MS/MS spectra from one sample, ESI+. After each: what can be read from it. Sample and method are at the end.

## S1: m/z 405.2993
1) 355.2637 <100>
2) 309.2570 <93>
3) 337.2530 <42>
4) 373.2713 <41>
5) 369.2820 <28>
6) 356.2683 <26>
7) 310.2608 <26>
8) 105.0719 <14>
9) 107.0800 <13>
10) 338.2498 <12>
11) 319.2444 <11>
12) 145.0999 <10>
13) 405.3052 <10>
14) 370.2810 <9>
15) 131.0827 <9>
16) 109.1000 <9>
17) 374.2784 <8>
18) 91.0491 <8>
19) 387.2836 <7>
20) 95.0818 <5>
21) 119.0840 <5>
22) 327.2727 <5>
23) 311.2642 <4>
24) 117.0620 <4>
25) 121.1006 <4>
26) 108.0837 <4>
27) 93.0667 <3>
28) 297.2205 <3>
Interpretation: Ion formula C25H41O4+; adduct and structure open. This ion alone may not settle the call. Retention 1412 s.
Assigned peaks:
  m/z 109.1000 C8H13+
  m/z 119.0840 C9H11+
  m/z 145.0999 C11H13+
  m/z 309.2570 C23H33+
  m/z 337.2530 C24H33O+
  m/z 355.2637 C24H35O2+
  m/z 373.2713 C24H37O3+
  m/z 387.2836 C25H39O3+

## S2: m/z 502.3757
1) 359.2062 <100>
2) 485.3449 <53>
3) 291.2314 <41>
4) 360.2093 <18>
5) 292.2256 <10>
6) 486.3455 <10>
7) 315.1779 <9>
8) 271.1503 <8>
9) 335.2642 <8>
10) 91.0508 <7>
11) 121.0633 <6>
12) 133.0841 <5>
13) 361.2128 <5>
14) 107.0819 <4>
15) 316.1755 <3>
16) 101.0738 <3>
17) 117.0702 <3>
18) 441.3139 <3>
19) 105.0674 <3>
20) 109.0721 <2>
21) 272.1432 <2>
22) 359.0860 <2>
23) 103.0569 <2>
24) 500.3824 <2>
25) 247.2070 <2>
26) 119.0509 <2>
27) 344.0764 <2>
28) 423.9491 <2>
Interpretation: Ion C27H52NO7+, likely [M+NH4]+ of C27H48O7; structure open. Retention 1542 s.
Assigned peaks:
  m/z 121.0633 C8H9O+
  m/z 271.1503 C14H23O5+
  m/z 315.1779 C16H27O6+
  m/z 359.2062 C18H31O7+
  m/z 485.3449 C27H49O7+
Chance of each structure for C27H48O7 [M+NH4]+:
  CCCCCCC(C)(C)c1ccc(OCCOCCOCCOCCOCCOCCO)cc1 (0.16)
  CCCCCCCCCc1ccc(OCCOCCOCCOCCOCCOCCO)cc1 (0.04)
  none of these (0.80)

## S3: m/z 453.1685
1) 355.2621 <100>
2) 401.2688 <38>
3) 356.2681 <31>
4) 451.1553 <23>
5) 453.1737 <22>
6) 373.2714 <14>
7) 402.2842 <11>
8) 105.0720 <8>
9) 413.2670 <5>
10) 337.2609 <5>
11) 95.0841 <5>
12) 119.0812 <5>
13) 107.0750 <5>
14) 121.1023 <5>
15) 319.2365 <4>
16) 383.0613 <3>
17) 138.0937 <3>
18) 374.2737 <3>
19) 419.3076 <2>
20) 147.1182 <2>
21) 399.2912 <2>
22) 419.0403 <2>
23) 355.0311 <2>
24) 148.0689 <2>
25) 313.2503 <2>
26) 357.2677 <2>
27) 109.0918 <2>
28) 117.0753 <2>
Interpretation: Unassigned. Retention 1168 s.

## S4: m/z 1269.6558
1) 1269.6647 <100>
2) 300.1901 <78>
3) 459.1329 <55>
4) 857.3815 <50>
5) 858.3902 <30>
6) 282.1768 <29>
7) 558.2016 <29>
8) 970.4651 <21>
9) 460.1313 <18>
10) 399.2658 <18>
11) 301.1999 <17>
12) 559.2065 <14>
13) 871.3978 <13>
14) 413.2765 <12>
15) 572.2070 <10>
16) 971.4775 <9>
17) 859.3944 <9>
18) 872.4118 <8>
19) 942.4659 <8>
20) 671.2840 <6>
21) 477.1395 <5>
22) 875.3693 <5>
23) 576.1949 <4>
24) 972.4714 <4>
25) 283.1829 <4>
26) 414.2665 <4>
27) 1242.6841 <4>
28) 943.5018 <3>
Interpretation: Level 3: related to the [M+H]+ ion of Actinomycin D-CD, CCC(C)C1NC(=O)C(NC(=O)c2cccc3oc4c(C)c(=O)c(N)c(C(=O)NC5C(=O)NC(C(C)C)C(=O)N6CCCC6C(=O)N(C)CC(=O)N(C)C(C(C)C)C(=O)OC5C)c-4nc23)C(C)OC(=O)C(C(C)C)N(C)C(=O)CN(C)C(=O)C2CCCN2C1=O, with +CH2 (+14.0157 Da). 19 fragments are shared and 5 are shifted. Likely C63H88N12O16, observed as [M+H]+. Most simply one more CH2 (methylated form or homolog), position undetermined. The formula is firmer than the structure. Retention 1429 s.

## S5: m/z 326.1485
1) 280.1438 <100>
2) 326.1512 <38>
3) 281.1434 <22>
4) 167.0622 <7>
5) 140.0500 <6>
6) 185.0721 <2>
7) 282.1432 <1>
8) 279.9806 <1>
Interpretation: Ion C18H20N3O3+, likely [M+H]+ of C18H19N3O3; structure open. Retention 1197 s.
Assigned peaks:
  m/z 140.0500 C10H6N+
  m/z 280.1438 C17H18N3O+
  m/z 326.1512 C18H20N3O3+ precursor
Chance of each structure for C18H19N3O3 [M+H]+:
  CC(C)CC(NC(=O)c1cc2c(cn1)[nH]c1ccccc12)C(=O)O (0.09)
  CCC(C)C(NC(=O)c1cc2c(cn1)[nH]c1ccccc12)C(=O)O (0.05)
  none of these (0.86)

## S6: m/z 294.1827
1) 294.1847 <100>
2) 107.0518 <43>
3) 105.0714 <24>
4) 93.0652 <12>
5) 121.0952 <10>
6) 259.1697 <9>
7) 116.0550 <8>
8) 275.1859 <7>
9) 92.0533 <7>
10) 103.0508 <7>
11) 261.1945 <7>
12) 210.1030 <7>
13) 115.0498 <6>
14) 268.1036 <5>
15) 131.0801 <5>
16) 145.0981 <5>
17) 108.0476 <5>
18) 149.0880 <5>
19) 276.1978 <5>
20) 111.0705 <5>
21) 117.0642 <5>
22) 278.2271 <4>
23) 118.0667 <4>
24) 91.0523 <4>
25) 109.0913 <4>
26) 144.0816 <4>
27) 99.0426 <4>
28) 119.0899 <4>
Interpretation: Unknown. Retention 878 s.

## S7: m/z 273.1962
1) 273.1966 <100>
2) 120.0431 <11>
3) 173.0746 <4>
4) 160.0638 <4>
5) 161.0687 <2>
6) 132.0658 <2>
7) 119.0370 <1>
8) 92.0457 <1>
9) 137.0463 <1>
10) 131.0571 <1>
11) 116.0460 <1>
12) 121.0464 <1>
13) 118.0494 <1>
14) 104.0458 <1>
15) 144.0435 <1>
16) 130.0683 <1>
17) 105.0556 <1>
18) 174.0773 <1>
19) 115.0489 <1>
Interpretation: Ion formula C17H25N2O+; adduct and structure open. Retention 1334 s.
Assigned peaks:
  m/z 120.0431 C7H6NO+
  m/z 144.0435 C9H6NO+
  m/z 273.1966 C17H25N2O+ precursor
Chance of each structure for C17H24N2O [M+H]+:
  2-nonyl-3H-quinazolin-4-one, CCCCCCCCCc1nc2ccccc2c(=O)[nH]1 (0.45)
  none of these (0.55)

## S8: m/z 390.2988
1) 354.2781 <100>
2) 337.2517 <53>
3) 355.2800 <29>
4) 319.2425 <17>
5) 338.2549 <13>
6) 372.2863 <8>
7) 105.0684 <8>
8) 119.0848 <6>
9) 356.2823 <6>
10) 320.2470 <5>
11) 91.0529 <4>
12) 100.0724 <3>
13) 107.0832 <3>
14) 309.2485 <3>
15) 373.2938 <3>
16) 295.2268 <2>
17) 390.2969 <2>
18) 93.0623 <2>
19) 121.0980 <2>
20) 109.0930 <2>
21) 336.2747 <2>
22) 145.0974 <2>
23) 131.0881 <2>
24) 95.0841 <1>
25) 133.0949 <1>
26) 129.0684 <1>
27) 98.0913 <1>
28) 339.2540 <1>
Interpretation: Ion formula C24H40NO3+; adduct and structure open. Class: Steroids and steroid derivatives. Retention 866 s.
Assigned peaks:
  m/z 105.0684 C8H9+
  m/z 119.0848 C9H11+
  m/z 319.2425 C24H31+
  m/z 337.2517 C24H33O+
  m/z 354.2781 C24H36NO+
  m/z 372.2863 C24H38NO2+
  m/z 390.2969 C24H40NO3+ precursor

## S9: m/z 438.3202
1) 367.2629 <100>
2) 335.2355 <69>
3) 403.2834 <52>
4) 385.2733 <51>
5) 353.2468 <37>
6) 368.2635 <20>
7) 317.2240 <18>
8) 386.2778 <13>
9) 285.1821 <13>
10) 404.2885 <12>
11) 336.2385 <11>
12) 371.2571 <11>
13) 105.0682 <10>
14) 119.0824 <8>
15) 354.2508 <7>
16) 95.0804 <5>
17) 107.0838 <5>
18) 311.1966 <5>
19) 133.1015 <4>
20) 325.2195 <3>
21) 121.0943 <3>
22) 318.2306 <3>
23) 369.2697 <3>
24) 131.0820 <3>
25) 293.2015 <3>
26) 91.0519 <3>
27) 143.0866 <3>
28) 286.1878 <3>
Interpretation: Ion C25H44NO5+, likely [M+NH4]+ of C25H40O5; structure open. Class: Steroids and steroid derivatives. Retention 1121 s.
Assigned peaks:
  m/z 105.0682 C8H9+
  m/z 107.0838 C8H11+
  m/z 335.2355 C24H31O+
  m/z 353.2468 C24H33O2+
  m/z 367.2629 C25H35O2+
  m/z 371.2571 C24H35O3+
  m/z 385.2733 C25H37O3+
  m/z 403.2834 C25H39O4+
Chance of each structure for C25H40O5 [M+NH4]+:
  COC(=O)CCC(C)C1CCC2C3C(=O)CC4CC(O)CCC4(C)C3CC(O)C12C (0.43)
  none of these (0.57)

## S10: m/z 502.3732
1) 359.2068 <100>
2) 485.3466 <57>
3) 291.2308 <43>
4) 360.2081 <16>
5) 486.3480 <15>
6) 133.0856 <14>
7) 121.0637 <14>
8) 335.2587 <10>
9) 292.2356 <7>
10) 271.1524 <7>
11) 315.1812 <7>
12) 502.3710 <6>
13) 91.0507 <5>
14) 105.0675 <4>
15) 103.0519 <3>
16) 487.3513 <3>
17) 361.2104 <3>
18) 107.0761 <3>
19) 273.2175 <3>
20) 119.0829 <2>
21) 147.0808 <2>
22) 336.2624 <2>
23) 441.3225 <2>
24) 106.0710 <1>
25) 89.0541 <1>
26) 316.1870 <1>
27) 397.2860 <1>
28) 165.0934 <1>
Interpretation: Ion C27H52NO7+, likely [M+NH4]+ of C27H48O7; structure open. Retention 1555 s.
Assigned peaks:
  m/z 105.0675 C8H9+
  m/z 121.0637 C8H9O+
  m/z 271.1524 C14H23O5+
  m/z 315.1812 C16H27O6+
  m/z 359.2068 C18H31O7+
  m/z 485.3466 C27H49O7+
  m/z 502.3710 C27H52NO7+ precursor
Chance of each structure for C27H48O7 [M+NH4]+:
  CCCCCCC(C)(C)c1ccc(OCCOCCOCCOCCOCCOCCO)cc1 (0.16)
  CCCCCCCCCc1ccc(OCCOCCOCCOCCOCCOCCO)cc1 (0.04)
  none of these (0.80)

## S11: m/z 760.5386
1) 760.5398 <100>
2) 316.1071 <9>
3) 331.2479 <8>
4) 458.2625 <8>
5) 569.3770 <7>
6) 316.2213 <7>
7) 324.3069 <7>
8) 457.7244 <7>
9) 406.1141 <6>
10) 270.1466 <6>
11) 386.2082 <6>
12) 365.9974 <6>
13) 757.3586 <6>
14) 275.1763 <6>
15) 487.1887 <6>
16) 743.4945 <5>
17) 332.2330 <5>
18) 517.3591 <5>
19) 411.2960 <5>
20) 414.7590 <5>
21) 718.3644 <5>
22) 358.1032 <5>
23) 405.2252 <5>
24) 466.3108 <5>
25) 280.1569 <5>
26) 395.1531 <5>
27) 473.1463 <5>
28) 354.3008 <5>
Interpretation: Unassigned. Retention 1311 s.

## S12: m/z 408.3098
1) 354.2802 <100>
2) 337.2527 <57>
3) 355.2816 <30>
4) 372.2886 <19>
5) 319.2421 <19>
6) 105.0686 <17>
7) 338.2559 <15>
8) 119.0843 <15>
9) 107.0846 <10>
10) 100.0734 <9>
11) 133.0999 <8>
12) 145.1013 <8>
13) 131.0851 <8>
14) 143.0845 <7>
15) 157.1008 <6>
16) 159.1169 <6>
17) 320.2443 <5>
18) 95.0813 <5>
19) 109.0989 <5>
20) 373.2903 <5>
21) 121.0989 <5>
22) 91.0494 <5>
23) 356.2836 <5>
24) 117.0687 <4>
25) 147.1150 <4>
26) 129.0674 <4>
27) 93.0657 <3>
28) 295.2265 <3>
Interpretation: Ion formula C24H42NO4+; adduct and structure open. Class: Steroids and steroid derivatives. Retention 865 s.
Assigned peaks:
  m/z 100.0734 C5H10NO+
  m/z 105.0686 C8H9+
  m/z 107.0846 C8H11+
  m/z 109.0989 C8H13+
  m/z 117.0687 C9H9+
  m/z 119.0843 C9H11+
  m/z 121.0989 C9H13+
  m/z 131.0851 C10H11+
  m/z 133.0999 C10H13+
  m/z 143.0845 C11H11+
  m/z 145.1013 C11H13+
  m/z 147.1150 C11H15+
  m/z 157.1008 C12H13+
  m/z 159.1169 C12H15+
  m/z 319.2421 C24H31+
  m/z 337.2527 C24H33O+
  m/z 354.2802 C24H36NO+
  m/z 372.2886 C24H38NO2+

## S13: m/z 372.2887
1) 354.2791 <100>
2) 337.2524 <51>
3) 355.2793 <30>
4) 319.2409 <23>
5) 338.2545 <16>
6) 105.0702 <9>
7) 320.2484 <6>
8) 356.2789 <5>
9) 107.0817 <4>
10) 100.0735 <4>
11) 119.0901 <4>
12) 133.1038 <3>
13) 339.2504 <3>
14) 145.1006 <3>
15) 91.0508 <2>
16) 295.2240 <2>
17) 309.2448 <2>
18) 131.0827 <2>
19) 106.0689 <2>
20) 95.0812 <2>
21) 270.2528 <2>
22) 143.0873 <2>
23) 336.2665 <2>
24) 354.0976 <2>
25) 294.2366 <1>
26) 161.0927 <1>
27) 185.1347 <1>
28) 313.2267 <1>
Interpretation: Ion formula C24H38NO2+; adduct and structure open. Class: Steroids and steroid derivatives. Retention 865 s.
Assigned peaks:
  m/z 100.0735 C5H10NO+
  m/z 105.0702 C8H9+
  m/z 319.2409 C24H31+
  m/z 337.2524 C24H33O+
  m/z 354.2791 C24H36NO+
Chance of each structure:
  CC(CCC(N)=O)C1CCC2C3C(O)CC4CC(O)CCC4(C)C3CC(O)C12C as [M+H-2H2O]+ (0.24)
  CC(CCC(N)=O)C1CCC2=C3CCC4CC(O)CCC4(C)C3CC(O)C21C as [M+H-H2O]+ (0.20)
  CC(CCC(N)=O)C1CCC2C3C(=O)CC4CC(O)CCC4(C)C3CCC12C as [M+H-H2O]+ (0.07)
  none of these (0.49)

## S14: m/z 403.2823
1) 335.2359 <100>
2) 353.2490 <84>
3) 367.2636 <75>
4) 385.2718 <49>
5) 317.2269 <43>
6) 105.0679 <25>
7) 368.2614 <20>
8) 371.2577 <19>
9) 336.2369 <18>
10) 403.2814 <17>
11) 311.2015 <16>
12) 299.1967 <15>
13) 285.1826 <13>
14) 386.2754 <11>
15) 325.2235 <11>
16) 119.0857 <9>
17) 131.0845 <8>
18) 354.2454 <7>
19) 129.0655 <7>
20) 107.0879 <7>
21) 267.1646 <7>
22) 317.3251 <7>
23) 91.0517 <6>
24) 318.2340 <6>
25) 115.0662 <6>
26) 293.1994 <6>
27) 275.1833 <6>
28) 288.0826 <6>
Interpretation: Ion formula C25H39O4+; adduct and structure open. Retention 1120 s.
Assigned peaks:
  m/z 105.0679 C8H9+
  m/z 119.0857 C9H11+
  m/z 131.0845 C10H11+
  m/z 285.1826 C19H25O2+
  m/z 299.1967 C20H27O2+
  m/z 317.2269 C24H29+
  m/z 335.2359 C24H31O+
  m/z 353.2490 C24H33O2+
  m/z 367.2636 C25H35O2+
  m/z 371.2577 C24H35O3+
  m/z 385.2718 C25H37O3+
  m/z 403.2814 C25H39O4+ precursor
Chance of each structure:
  COC(=O)CCC(C)C1CCC2C3C(=O)CC4CC(O)CCC4(C)C3CC(O)C12C as [M+H-H2O]+ (0.30)
  COC(=O)CCC(C)C1CCC2C3C(=O)CC4CC(O)CCC4(C)C3C=CC12C as [M+H]+ (in silico) (0.03)
  none of these (0.67)

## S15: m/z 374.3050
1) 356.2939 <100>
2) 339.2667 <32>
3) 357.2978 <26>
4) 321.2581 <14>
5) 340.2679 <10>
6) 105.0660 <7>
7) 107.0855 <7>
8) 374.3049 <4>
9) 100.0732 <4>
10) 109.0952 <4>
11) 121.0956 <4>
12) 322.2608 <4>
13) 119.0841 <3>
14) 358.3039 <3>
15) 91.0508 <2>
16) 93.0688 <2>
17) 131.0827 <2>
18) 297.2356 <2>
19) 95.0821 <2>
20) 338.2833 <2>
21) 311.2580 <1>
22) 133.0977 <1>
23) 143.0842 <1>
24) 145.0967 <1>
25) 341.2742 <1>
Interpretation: Ion formula C24H40NO2+; adduct and structure open. Class: Steroids and steroid derivatives. Retention 1060 s.
Assigned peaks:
  m/z 107.0855 C8H11+
  m/z 321.2581 C24H33+
  m/z 339.2667 C24H35O+
  m/z 356.2939 C24H38NO+
  m/z 374.3049 C24H40NO2+ precursor

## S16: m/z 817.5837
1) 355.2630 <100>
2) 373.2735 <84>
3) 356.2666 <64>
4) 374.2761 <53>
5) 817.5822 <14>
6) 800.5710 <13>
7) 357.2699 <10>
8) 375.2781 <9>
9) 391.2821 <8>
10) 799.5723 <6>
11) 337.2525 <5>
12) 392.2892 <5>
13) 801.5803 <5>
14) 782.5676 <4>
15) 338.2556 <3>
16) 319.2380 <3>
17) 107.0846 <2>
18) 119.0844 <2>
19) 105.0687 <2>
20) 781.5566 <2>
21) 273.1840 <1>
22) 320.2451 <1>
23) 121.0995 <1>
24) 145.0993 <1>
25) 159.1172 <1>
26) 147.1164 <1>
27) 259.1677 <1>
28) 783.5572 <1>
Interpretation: Ion formula C48H81O10+; adduct and structure open. Retention 990 s.
Assigned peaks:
  m/z 337.2525 C24H33O+
  m/z 355.2630 C24H35O2+
  m/z 373.2735 C24H37O3+
  m/z 391.2821 C24H39O4+
  m/z 799.5723 C48H79O9+
  m/z 817.5822 C48H81O10+ precursor

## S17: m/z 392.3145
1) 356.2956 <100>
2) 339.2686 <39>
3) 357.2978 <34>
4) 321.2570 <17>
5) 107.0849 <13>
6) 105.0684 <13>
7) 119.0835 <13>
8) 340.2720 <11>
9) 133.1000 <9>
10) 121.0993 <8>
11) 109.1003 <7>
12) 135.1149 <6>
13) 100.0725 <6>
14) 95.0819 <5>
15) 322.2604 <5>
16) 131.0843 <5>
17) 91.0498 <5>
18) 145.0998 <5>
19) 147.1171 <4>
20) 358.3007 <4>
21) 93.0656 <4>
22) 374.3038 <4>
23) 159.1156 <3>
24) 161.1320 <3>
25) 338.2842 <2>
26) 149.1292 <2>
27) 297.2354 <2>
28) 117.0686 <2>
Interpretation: Ion C24H42NO3+, likely [M+H]+ of C24H41NO3; structure open. Class: Steroids and steroid derivatives. Retention 1058 s.
Assigned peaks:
  m/z 105.0684 C8H9+
  m/z 107.0849 C8H11+
  m/z 109.1003 C8H13+
  m/z 119.0835 C9H11+
  m/z 121.0993 C9H13+
  m/z 131.0843 C10H11+
  m/z 133.1000 C10H13+
  m/z 135.1149 C10H15+
  m/z 145.0998 C11H13+
  m/z 147.1171 C11H15+
  m/z 321.2570 C24H33+
  m/z 339.2686 C24H35O+
  m/z 356.2956 C24H38NO+
Chance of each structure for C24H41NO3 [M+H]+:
  CC(CCC(N)=O)C1CCC2C3CCC4CC(O)CCC4(C)C3CC(O)C12C (0.18)
  CC(CCC(N)=O)C1CCC2C3C(O)CC4CC(O)CCC4(C)C3CCC12C (0.11)
  CC(CCC(N)=O)C1CCC2C3CC(O)C4CC(O)CCC4(C)C3CCC12C (in silico) (0.04)
  none of these (0.67)

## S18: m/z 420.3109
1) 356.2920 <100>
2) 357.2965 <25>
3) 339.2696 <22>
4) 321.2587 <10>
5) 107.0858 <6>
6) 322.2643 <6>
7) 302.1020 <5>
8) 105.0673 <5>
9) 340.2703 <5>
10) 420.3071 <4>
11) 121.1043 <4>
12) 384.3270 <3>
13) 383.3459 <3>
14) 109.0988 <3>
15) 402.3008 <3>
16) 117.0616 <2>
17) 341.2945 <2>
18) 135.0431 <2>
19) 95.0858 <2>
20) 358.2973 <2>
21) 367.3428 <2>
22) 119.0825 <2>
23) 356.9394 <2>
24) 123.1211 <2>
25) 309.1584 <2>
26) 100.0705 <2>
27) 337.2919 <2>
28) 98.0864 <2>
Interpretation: Tentative composition C25H42NO4+. Retention 1261 s.
Assigned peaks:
  m/z 107.0858 C8H11+
  m/z 321.2587 C24H33+
  m/z 339.2696 C24H35O+
  m/z 356.2920 C24H38NO+
  m/z 420.3071 C25H42NO4+ precursor

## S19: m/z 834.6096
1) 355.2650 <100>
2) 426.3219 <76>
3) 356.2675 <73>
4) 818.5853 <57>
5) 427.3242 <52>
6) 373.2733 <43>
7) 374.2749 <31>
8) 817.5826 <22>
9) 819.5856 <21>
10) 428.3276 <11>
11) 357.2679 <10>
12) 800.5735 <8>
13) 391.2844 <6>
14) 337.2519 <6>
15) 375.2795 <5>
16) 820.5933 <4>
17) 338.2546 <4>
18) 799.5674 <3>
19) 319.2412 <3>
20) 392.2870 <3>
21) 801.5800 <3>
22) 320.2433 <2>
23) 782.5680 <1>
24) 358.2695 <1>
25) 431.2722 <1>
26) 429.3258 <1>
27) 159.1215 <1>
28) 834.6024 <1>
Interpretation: Ion formula C48H84NO10+; adduct and structure open. Class: Steroids and steroid derivatives. Retention 990 s.
Assigned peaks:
  m/z 337.2519 C24H33O+
  m/z 355.2650 C24H35O2+
  m/z 373.2733 C24H37O3+
  m/z 391.2844 C24H39O4+
  m/z 426.3219 C24H44NO5+
  m/z 817.5826 C48H81O10+
  m/z 820.5933 C47H82NO10+
  m/z 834.6024 C48H84NO10+ precursor

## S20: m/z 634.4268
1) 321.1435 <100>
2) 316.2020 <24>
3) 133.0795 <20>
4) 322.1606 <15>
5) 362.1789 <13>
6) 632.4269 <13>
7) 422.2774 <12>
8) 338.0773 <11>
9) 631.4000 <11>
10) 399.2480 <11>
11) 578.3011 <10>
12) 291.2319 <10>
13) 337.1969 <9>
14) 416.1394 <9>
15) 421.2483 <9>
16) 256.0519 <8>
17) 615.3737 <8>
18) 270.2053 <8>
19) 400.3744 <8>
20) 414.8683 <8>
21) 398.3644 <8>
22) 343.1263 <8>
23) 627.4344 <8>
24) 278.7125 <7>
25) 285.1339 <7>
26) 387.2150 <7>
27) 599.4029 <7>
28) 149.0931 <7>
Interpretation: No confident match or formula. Retention 1462 s.

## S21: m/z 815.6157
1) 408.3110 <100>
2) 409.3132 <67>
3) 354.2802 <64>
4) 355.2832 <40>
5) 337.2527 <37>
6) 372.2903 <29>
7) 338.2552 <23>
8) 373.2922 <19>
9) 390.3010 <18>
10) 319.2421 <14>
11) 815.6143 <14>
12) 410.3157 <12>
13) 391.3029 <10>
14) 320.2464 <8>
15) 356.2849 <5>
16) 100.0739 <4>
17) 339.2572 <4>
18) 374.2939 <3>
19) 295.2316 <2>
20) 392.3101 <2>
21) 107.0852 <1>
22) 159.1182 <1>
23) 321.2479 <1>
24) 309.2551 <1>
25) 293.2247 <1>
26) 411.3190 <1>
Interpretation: Ion formula C48H83N2O8+; adduct and structure open. Retention 864 s.
Assigned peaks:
  m/z 319.2421 C24H31+
  m/z 337.2527 C24H33O+
  m/z 354.2802 C24H36NO+
  m/z 355.2832 C21H39O4+
  m/z 372.2903 C24H38NO2+
  m/z 373.2922 C21H41O5+
  m/z 391.3029 C21H43O6+
  m/z 408.3110 C24H42NO4+
  m/z 409.3132 C21H45O7+
  m/z 815.6143 C48H83N2O8+ precursor

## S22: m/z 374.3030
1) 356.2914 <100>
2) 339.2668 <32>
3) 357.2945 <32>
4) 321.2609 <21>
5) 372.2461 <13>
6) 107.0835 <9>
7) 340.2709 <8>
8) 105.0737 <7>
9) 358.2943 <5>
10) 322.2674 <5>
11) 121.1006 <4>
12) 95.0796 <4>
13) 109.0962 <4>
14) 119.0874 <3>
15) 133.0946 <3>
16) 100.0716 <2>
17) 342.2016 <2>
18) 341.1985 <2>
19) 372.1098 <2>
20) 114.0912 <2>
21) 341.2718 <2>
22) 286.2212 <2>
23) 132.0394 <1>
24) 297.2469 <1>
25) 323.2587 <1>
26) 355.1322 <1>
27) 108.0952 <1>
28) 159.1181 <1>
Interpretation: Ion formula C24H40NO2+; adduct and structure open. Class: Steroids and steroid derivatives. Retention 937 s.
Assigned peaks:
  m/z 107.0835 C8H11+
  m/z 121.1006 C9H13+
  m/z 339.2668 C24H35O+
  m/z 356.2914 C24H38NO+
Chance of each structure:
  CC(CCC(N)=O)C1CCC2C3CC=C4CC(O)CCC4(C)C3CCC12C as [M+H]+ (0.30)
  CC(CCC(N)=O)C1CCC2C3CCC4CC(O)CCC4(C)C3CC(O)C12C as [M+H-H2O]+ (0.12)
  none of these (0.58)

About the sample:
Source: Bacteria (unidentified marine isolate)
Mass spectrometer: micrOTOF-Q II
Study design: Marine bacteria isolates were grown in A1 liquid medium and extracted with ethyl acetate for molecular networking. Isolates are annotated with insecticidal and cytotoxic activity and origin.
Sample: extract: ethyl acetate; method: C18 reverse phase, ESI positive, micrOTOF-Q II; medium: A1 liquid medium; insecticidal activity class: C; material: bacterial culture extract
Project: Dataset Creation from GNPS Molcular Networking
MassIVE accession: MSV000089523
